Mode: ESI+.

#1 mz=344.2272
(327.2016 413) (C14H31O8+)
(309.8537 186)
(177.1120 157) (C8H17O4+)
(133.0858 704) (C6H13O3+)
(89.0601 999) (C4H9O2+)
-> Best structure, with high confidence: heptaethylene glycol, OCCOCCOCCOCCOCCOCCOCCO (C14H30O8, [M+NH4]+). Class: Organooxygen compounds. Estimated probability 0.95. Observed at 2.5 min.
Ranked candidates for C14H30O8 [M+NH4]+: heptaethylene glycol, OCCOCCOCCOCCOCCOCCOCCO, p=0.95 | something else, p=0.05

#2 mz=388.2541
(371.2271 240) (C16H35O9+)
(364.9099 50)
(346.8987 70)
(177.1121 190) (C8H17O4+)
(133.0860 655) (C6H13O3+)
(89.0601 999) (C4H9O2+)
(87.0446 40) (C4H7O2+)
-> Best structure, with high confidence: Octaethylene glycol, OCCOCCOCCOCCOCCOCCOCCOCCO (C16H34O9, [M+NH4]+). Class: Organooxygen compounds. Estimated probability 0.90. Observed at 2.7 min.
Ranked candidates for C16H34O9 [M+NH4]+: Octaethylene glycol, OCCOCCOCCOCCOCCOCCOCCOCCO, p=0.90 | something else, p=0.10

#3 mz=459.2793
(177.1115 146) (C8H17O4+)
(133.0859 572) (C6H13O3+)
(89.0601 999) (C4H9O2+)
(87.0444 82) (C4H7O2+)
-> Best structure, with high confidence: decaethylene glycol, OCCOCCOCCOCCOCCOCCOCCOCCOCCOCCO (C20H42O11, [M+H]+). Class: Organooxygen compounds. Estimated probability 0.92. Observed at 3.0 min.
Ranked candidates for C20H42O11 [M+H]+: decaethylene glycol, OCCOCCOCCOCCOCCOCCOCCOCCOCCOCCO, p=0.92 | something else, p=0.08

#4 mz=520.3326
(503.3064 95) (C22H47O12+)
(177.1121 173) (C8H17O4+)
(133.0859 701) (C6H13O3+)
(89.0601 999) (C4H9O2+)
(87.0445 92) (C4H7O2+)
-> Level 2: undecaethylene glycol | C22H46O12 | [M+NH4]+ | OCCOCCOCCOCCOCCOCCOCCOCCOCCOCCOCCO. Class: Organic oxygen compounds / Organooxygen compounds. Observed at 3.1 min.

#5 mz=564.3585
(547.3302 42)
(177.1119 176) (C8H17O4+)
(133.0859 648) (C6H13O3+)
(89.0601 999) (C4H9O2+)
(87.0445 142) (C4H7O2+)
-> [M+NH4]+ of dodecaethylene glycol (C24H50O13); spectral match. OCCOCCOCCOCCOCCOCCOCCOCCOCCOCCOCCOCCO. Compound class: Organooxygen compounds. Observed at 3.2 min.

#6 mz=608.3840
(177.1119 150) (C8H17O4+)
(133.0859 582) (C6H13O3+)
(89.0601 999) (C4H9O2+)
(87.0444 139) (C4H7O2+)
-> Formula C26H54O14, ion [M+NH4]+. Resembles HO-PEG13-OH (OCCOCCOCCOCCOCCOCCOCCOCCOCCOCCOCCOCCOCCO) but not peak for peak; possibly an isomer. Observed at 3.3 min.

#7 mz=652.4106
(177.1119 180) (C8H17O4+)
(133.0860 646) (C6H13O3+)
(131.0702 57) (C6H11O3+)
(89.0601 999) (C4H9O2+)
(87.0444 140) (C4H7O2+)
-> C28H58O15, [M+NH4]+: HO-PEG14-OH or an isomer (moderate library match). OCCOCCOCCOCCOCCOCCOCCOCCOCCOCCOCCOCCOCCOCCO. Observed at 3.4 min.

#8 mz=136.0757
(136.0756 636) (precursor)
(119.0495 67) (C8H7O+)
(118.0651 407) (C8H8N+)
(109.0760 99)
(109.0650 132) (C7H9O+)
(108.0444 50) (C6H6NO+)
(107.0491 66) (C7H7O+)
(94.0654 48) (C6H8N+)
(93.0701 61) (C7H9+)
(92.0577 61)
(91.0545 999) (C7H7+)
(81.0704 118) (C6H9+)
(79.0546 63) (C6H7+)
(67.0548 47) (C5H7+)
-> Composition C8H10NO+; not identified further. Estimated probability 1.00. Observed at 3.5 min.

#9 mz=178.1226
(178.1224 999) (precursor)
(172.9524 19)
(167.9768 26)
(155.9750 41)
(155.0293 22)
(125.0187 20)
(120.0525 21)
(119.0492 388) (C8H7O+)
(118.0862 20)
(105.0699 17) (C8H9+)
(91.0545 68) (C7H7+)
(88.0219 41)
(84.9601 41)
(58.0658 177) (C3H8N+)
-> Composition C11H16NO+; not identified further. Estimated probability 1.00. Observed at 3.5 min.
Ranked candidates for C11H16NO [M]+: (3-formylphenyl)methyl-trimethylazanium, C[N+](C)(C)Cc1cccc(C=O)c1, p=0.34 | (2-formylphenyl)methyl-trimethylazanium, C[N+](C)(C)Cc1ccccc1C=O, p=0.27 | trimethyl(phenacyl)azanium, C[N+](C)(C)CC(=O)c1ccccc1, p=0.16 | (4-formylphenyl)methyl-trimethylazanium, C[N+](C)(C)Cc1ccc(C=O)cc1, p=0.04 | something else, p=0.19

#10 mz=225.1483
(207.1379 456) (C13H19O2+)
(201.9938 729)
(201.9729 694)
(184.9692 803)
(178.9762 728)
(178.9566 438)
(156.9754 464)
(109.1015 580) (C8H13+)
(107.0858 467) (C8H11+)
(95.0858 999) (C7H11+)
(93.0702 432) (C7H9+)
(91.0546 451) (C7H7+)
(84.9600 470)
(81.0704 771) (C6H9+)
-> Likely formula C13H20O3 ([M+H]+, ion C13H21O3+). Estimated probability 0.94. Observed at 4.0 min.
Ranked candidates for C13H20O3 [M+H]+: Methyl jasmonate, CCC=CCC1C(=O)CCC1CC(=O)OC, p=0.06 | 3-heptyl-3,6-dihydro-1H-furo[3,4-c]furan-4-one, CCCCCCCC1OCC2=C1C(=O)OC2, p=0.04 | something else, p=0.90

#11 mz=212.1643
(212.1641 999) (precursor)
(167.1428 260) (C11H19O+)
(166.1588 755) (C11H20N+)
(149.1323 617) (C11H17+)
(121.1014 212) (C9H13+)
(109.1015 196) (C8H13+)
(107.0856 251) (C8H11+)
(95.0859 272) (C7H11+)
(93.0703 283) (C7H9+)
(88.0761 384) (C4H10NO+)
(86.0969 216)
(83.0859 439) (C6H11+)
(81.0703 356) (C6H9+)
(69.0704 338) (C5H9+)
-> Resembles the [M+H-H2O]+ spectrum of Dodecanedioic acid (O=C(O)CCCCCCCCCCC(=O)O, m/z 213.1485); the precursor differs by +HN -O. (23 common, 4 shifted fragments) That gives C12H22NO2+. Treat the relationship as a lead only. Observed at 4.1 min.

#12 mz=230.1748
(213.1674 56)
(212.1641 999) (C12H22NO2+)
(194.1539 83) (C12H20NO+)
(184.1692 91) (C11H22NO+)
(167.1427 96) (C11H19O+)
(166.1588 215) (C11H20N+)
(149.1323 223) (C11H17+)
(124.0867 109)
(95.0860 58) (C7H11+)
(93.0700 62) (C7H9+)
(83.0859 101) (C6H11+)
(81.0703 87) (C6H9+)
(69.0703 71) (C5H9+)
(67.0548 57) (C5H7+)
-> Likely formula C12H23NO3 ([M+H]+, ion C12H24NO3+). Class: Fatty Acyls. Estimated probability 0.96. Observed at 4.2 min.
Ranked candidates for C12H23NO3 [M+H]+: 12-amino-12-oxododecanoic acid, NC(=O)CCCCCCCCCCC(=O)O (in silico), p=0.21 | something else, p=0.79

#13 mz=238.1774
(238.1769 999) (precursor)
(216.0107 220)
(215.0591 132)
(198.0003 332)
(133.0859 188)
(109.1014 188) (C8H13+)
(107.0859 132) (C8H11+)
(95.0859 253) (C7H11+)
(93.0703 128) (C7H9+)
(89.0601 521)
(83.0860 120) (C6H11+)
(81.0702 240) (C6H9+)
(69.0704 146) (C5H9+)
(57.0707 160) (C4H9+)
-> Composition C12H25NNaO2+; not identified further. This ion alone may not settle the call. Estimated probability 0.96. Observed at 4.3 min.

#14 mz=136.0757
(136.0756 652) (precursor)
(119.0495 56) (C8H7O+)
(118.0651 371) (C8H8N+)
(109.0763 83)
(109.0649 150) (C7H9O+)
(107.0492 62) (C7H7O+)
(95.0606 50)
(93.0699 78) (C7H9+)
(92.0579 66)
(91.0546 999) (C7H7+)
(81.0704 128) (C6H9+)
(80.0499 48) (C5H6N+)
(79.0546 63) (C6H7+)
(67.0548 42) (C5H7+)
-> Composition C8H10NO+; not identified further. Estimated probability 1.00. Observed at 4.3 min.

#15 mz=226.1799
(226.1796 999) (precursor)
(209.1533 145)
(181.1582 140) (C12H21O+)
(180.1745 742) (C12H22N+)
(163.1479 400) (C12H19+)
(121.1013 199) (C9H13+)
(107.0858 231) (C8H11+)
(97.1015 196) (C7H13+)
(95.0859 297) (C7H11+)
(90.9770 183)
(83.0860 325) (C6H11+)
(81.0704 356) (C6H9+)
(69.0705 149) (C5H9+)
(67.0548 136) (C5H7+)
-> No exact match. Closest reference: FA 13:1;O2 ([M+H-H2O]+ 227.1642), shifted by -0.9840 (+HN -O). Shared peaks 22, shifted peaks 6. That gives C13H24NO2+. Most simply O replaced by NH (such as acid to amide), position undetermined. Treat the relationship as a lead only. Observed at 4.5 min.

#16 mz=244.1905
(227.1833 56)
(226.1798 999) (C13H24NO2+)
(208.1693 95) (C13H22NO+)
(198.1850 64) (C12H24NO+)
(181.1578 65)
(180.1745 256) (C12H22N+)
(173.1324 42) (C13H17+)
(163.1479 144) (C12H19+)
(121.1012 45) (C9H13+)
(107.0858 54) (C8H11+)
(97.1003 51)
(95.0847 57) (C7H11+)
(83.0849 70) (C6H11+)
(81.0692 68) (C6H9+)
-> Likely formula C13H25NO3 ([M+H]+, ion C13H26NO3+). Class: Fatty Acyls. Estimated probability 0.99. Observed at 4.5 min.
Ranked candidates for C13H25NO3 [M+H]+: 13-amino-13-oxotridecanoic acid, NC(=O)CCCCCCCCCCCC(=O)O (in silico), p=0.21 | something else, p=0.79

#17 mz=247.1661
(247.1671 42) (precursor)
(124.0869 999) (C6H10N3+)
-> Composition C12H19N6+; not identified further. Estimated probability 0.97. Observed at 4.6 min.

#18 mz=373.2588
(355.2468 108) (C20H35O5+)
(231.1582 186)
(135.1017 193) (C6H15O3+)
(117.0911 91) (C6H13O2+)
(116.0792 56)
(115.0754 999) (C6H11O2+)
(107.0857 406) (C8H11+)
(99.0807 109) (C6H11O+)
(97.0651 108) (C6H9O+)
(90.9769 51)
(81.0703 41) (C6H9+)
(79.0547 96) (C6H7+)
(69.0704 388) (C5H9+)
-> Likely formula C20H36O6 ([M+H]+, ion C20H37O6+). Class: Fatty Acyls. Estimated probability 0.94. Observed at 4.8 min.

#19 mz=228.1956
(228.1956 136) (precursor)
(193.1584 276) (C13H21O+)
(175.1479 631) (C13H19+)
(147.1167 115) (C11H15+)
(133.1011 192) (C10H13+)
(119.0856 147) (C9H11+)
(109.1013 646) (C8H13+)
(97.1015 321) (C7H13+)
(95.0858 999) (C7H11+)
(83.0859 447) (C6H11+)
(81.0703 416) (C6H9+)
(69.0704 207) (C5H9+)
(67.0548 275) (C5H7+)
(55.0549 160) (C4H7+)
-> Composition C13H26NO2+; not identified further. Class: Fatty Acyls. Estimated probability 1.00. Observed at 4.9 min.

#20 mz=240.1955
(240.1953 168) (precursor)
(223.1693 261) (C14H23O2+)
(218.0067 117)
(199.9965 146)
(187.1480 199) (C14H19+)
(135.1167 118) (C10H15+)
(121.1013 292) (C9H13+)
(109.1014 295) (C8H13+)
(107.0858 160) (C8H11+)
(95.0859 999) (C7H11+)
(93.0703 147) (C7H9+)
(83.0860 127) (C6H11+)
(81.0704 540) (C6H9+)
(67.0548 249) (C5H7+)
-> Composition C14H26NO2+; not identified further. Estimated probability 0.99. Observed at 5.0 min.

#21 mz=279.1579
(279.1570 417) (precursor)
(256.9087 50)
(228.9148 46)
(219.0564 175)
(205.0856 64) (C12H13O3+)
(201.0459 55)
(149.0232 999) (C8H5O3+)
(109.1014 46) (C8H13+)
(90.9768 54)
(81.0704 56) (C6H9+)
(80.9484 241)
(57.0706 135) (C4H9+)
-> Likely formula C16H22O4 ([M+H]+, ion C16H23O4+). Class: Benzene and substituted derivatives. Estimated probability 0.92. Observed at 5.0 min.
Ranked candidates for C16H22O4 [M+H]+: Dibutyl phthalate, CCCCOC(=O)c1ccccc1C(=O)OCCCC, p=0.13 | Diisobutyl phthalate, CC(C)COC(=O)c1ccccc1C(=O)OCC(C)C, p=0.05 | O=C1CCC2(CC1)OOC1(O2)C2CC3CC(C2)CC1C3, p=0.04 | MEHP, CCCCC(CC)COC(=O)c1ccccc1C(=O)O, p=0.03 | something else, p=0.75

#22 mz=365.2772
(365.2768 999) (precursor)
(325.1689 25)
(308.2750 45)
(307.2714 518) (C17H36N2NaO+)
(263.2171 23)
(262.2137 372) (C15H29NNaO+)
(240.2319 233) (C15H30NO+)
(126.0526 439) (C4H9NNaO2+)
-> [M+Na]+ of C19H38N2O3: Lauramidopropyl betaine, CCCCCCCCCCCC(=O)NCCC[N+](C)(C)CC(=O)[O-], or an isomer much like it. Class: Carboxylic acids and derivatives. Estimated probability 0.94. Observed at 5.1 min.
Ranked candidates for C19H38N2O3 [M+Na]+: Lauramidopropyl betaine, CCCCCCCCCCCC(=O)NCCC[N+](C)(C)CC(=O)[O-], p=0.94 | something else, p=0.06

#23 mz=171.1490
(171.1492 999) (precursor)
(148.9769 250)
(148.0182 104)
(130.9664 173)
(130.0079 85)
(126.0913 43) (C7H12NO+)
(107.9507 54)
(106.9634 51)
(97.0079 59)
(89.0713 739) (C3H9N2O+)
(88.9529 270)
(83.0859 128) (C6H11+)
(72.0449 424) (C3H6NO+)
(69.0705 47) (C5H9+)
-> Composition C9H19N2O+; not identified further. Estimated probability 0.96. Observed at 5.1 min.
Ranked candidates for C9H18N2O [M+H]+: 3-Cyclohexyl-1,1-dimethylurea, CN(C)C(=O)NC1CCCCC1, p=0.37 | something else, p=0.63

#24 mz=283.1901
(265.1799 457) (C16H25O3+)
(260.9325 961)
(247.1690 381) (C16H23O2+)
(149.1323 378) (C11H17+)
(121.1015 536) (C9H13+)
(109.1014 469) (C8H13+)
(97.1014 708) (C7H13+)
(95.0860 912) (C7H11+)
(89.0600 879)
(83.0858 719) (C6H11+)
(81.0704 749) (C6H9+)
(71.0861 548) (C5H11+)
(69.0704 815) (C5H9+)
(57.0706 999) (C4H9+)
-> Composition C16H27O4+; not identified further. Estimated probability 0.99. Observed at 5.2 min.

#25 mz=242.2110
(242.2104 321) (precursor)
(207.1739 290) (C14H23O+)
(200.9928 343)
(189.1638 575) (C14H21+)
(123.1168 308) (C9H15+)
(109.1014 632) (C8H13+)
(97.1015 580) (C7H13+)
(95.0859 943) (C7H11+)
(88.0760 999)
(83.0860 556) (C6H11+)
(81.0704 654) (C6H9+)
(69.0704 612) (C5H9+)
(67.0549 365) (C5H7+)
(57.0705 278) (C4H9+)
-> Composition C14H28NO2+; not identified further. Estimated probability 0.99. Observed at 5.3 min.

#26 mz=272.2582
(272.2580 595) (precursor)
(255.2511 80)
(254.2475 999) (C16H32NO+)
(104.0709 43) (C4H10NO2+)
(100.0760 120) (C5H10NO+)
(86.0604 53) (C4H8NO+)
-> Likely formula C16H33NO2 ([M+H]+, ion C16H34NO2+). Estimated probability 0.80. Observed at 5.3 min.
Ranked candidates for C16H33NO2 [M+H]+: CCCCCCCCCCCCN1CCOC(O)C1 (in silico), p=0.11 | something else, p=0.89

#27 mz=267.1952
(267.1949 999) (precursor)
(249.1844 614) (C16H25O2+)
(220.9054 117)
(121.1012 108) (C9H13+)
(109.1015 98) (C8H13+)
(109.0648 164) (C7H9O+)
(107.0857 153) (C8H11+)
(95.0859 235) (C7H11+)
(95.0495 111) (C6H7O+)
(93.0702 196) (C7H9+)
(85.0650 119)
(81.0703 215) (C6H9+)
(71.0497 98) (C4H7O+)
(67.0548 124) (C5H7+)
-> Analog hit: FA 18:2;O3 | [M+H-2H2O]+ | delta -26.0157 | -C2H2. 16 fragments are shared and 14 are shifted. Ion formula C16H27O3+. The scaffold is a hypothesis. Observed at 5.3 min.

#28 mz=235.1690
(235.1688 999) (precursor)
(217.1942 77)
(193.9290 68)
(179.1066 190) (C11H15O2+)
(119.0855 42) (C9H11+)
(117.9977 76)
(109.1013 61) (C8H13+)
(105.0700 50) (C8H9+)
(99.9875 119)
(95.0859 59) (C7H11+)
(84.9601 41)
(81.0703 53) (C6H9+)
(58.9611 52)
(57.0706 142) (C4H9+)
-> Likely formula C15H22O2 ([M+H]+, ion C15H23O2+). Estimated probability 0.93. Observed at 5.4 min.

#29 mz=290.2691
(290.2686 999) (precursor)
(272.2580 15) (C16H34NO2+)
(267.0587 52)
(256.9398 18)
(243.2514 17)
(242.2473 298) (C15H32NO+)
(122.0810 29) (C4H12NO3+)
(90.9770 59)
(88.0760 64) (C4H10NO+)
(74.0606 24) (C3H8NO+)
(71.0860 24) (C5H11+)
(58.0657 52) (C3H8N+)
(57.0707 16) (C4H9+)
(56.0500 15) (C3H6N+)
-> Composition C16H36NO3+; not identified further. Class: Organonitrogen compounds. Estimated probability 0.99. Observed at 5.5 min.

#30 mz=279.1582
(279.1569 258) (precursor)
(219.0568 53)
(149.0232 999) (C8H5O3+)
(109.1012 50) (C8H13+)
(95.0859 55) (C7H11+)
(81.0703 80) (C6H9+)
(80.9483 360)
(57.0707 141) (C4H9+)
-> Likely formula C16H22O4 ([M+H]+, ion C16H23O4+). Class: Benzene and substituted derivatives. Estimated probability 0.93. Observed at 5.5 min.
Ranked candidates for C16H22O4 [M+H]+: Dibutyl phthalate, CCCCOC(=O)c1ccccc1C(=O)OCCCC, p=0.13 | Diisobutyl phthalate, CC(C)COC(=O)c1ccccc1C(=O)OCC(C)C, p=0.05 | O=C1CCC2(CC1)OOC1(O2)C2CC3CC(C2)CC1C3, p=0.04 | MEHP, CCCCC(CC)COC(=O)c1ccccc1C(=O)O, p=0.03 | something else, p=0.75

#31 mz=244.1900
(226.2160 140)
(226.1797 999) (C13H24NO2+)
(181.1586 73) (C12H21O+)
(180.1743 170) (C12H22N+)
(163.1481 150) (C12H19+)
(109.1015 76) (C8H13+)
(107.0858 80) (C8H11+)
(97.1016 164) (C7H13+)
(95.0859 218) (C7H11+)
(90.0552 218) (C3H8NO2+)
(83.0859 147) (C6H11+)
(81.0703 177) (C6H9+)
(69.0703 75) (C5H9+)
(57.0706 187) (C4H9+)
-> Likely formula C13H25NO3 ([M+H]+, ion C13H26NO3+). Estimated probability 0.84. Observed at 5.6 min.

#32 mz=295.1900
(295.1899 344) (precursor)
(239.1272 237) (C13H19O4+)
(221.1168 999) (C13H17O3+)
(203.1067 130)
(193.1221 267) (C12H17O2+)
(179.1062 96) (C11H15O2+)
(175.1114 245) (C12H15O+)
(165.0544 102) (C9H9O3+)
(139.1116 212) (C9H15O+)
(133.1011 105) (C10H13+)
(101.0236 404) (C4H5O3+)
(85.0288 805) (C4H5O2+)
(83.0859 144) (C6H11+)
(57.0706 321) (C4H9+)
-> Likely formula C17H26O4 ([M+H]+, ion C17H27O4+). Estimated probability 0.88. Observed at 5.6 min.

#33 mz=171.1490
(171.1490 999) (precursor)
(148.9769 178)
(148.0179 53)
(130.9663 117)
(130.0078 53)
(126.0915 40) (C7H12NO+)
(107.9504 38)
(106.9633 48)
(89.0713 720) (C3H9N2O+)
(88.9530 249)
(83.0860 108) (C6H11+)
(72.0449 422) (C3H6NO+)
(69.0704 36) (C5H9+)
(55.0549 36) (C4H7+)
-> Composition C9H19N2O+; not identified further. Estimated probability 0.96. Observed at 5.7 min.
Ranked candidates for C9H18N2O [M+H]+: 3-Cyclohexyl-1,1-dimethylurea, CN(C)C(=O)NC1CCCCC1, p=0.37 | something else, p=0.63

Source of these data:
Instrument: Q Exactive
Preparation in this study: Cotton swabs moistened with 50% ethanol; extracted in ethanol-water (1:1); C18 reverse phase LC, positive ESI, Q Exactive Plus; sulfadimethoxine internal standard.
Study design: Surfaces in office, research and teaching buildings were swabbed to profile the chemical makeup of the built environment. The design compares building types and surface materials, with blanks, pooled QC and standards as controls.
Run type: standard
Method: C18 positive ESI Q Exactive Plus
Project: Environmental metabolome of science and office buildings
Tags: built environment
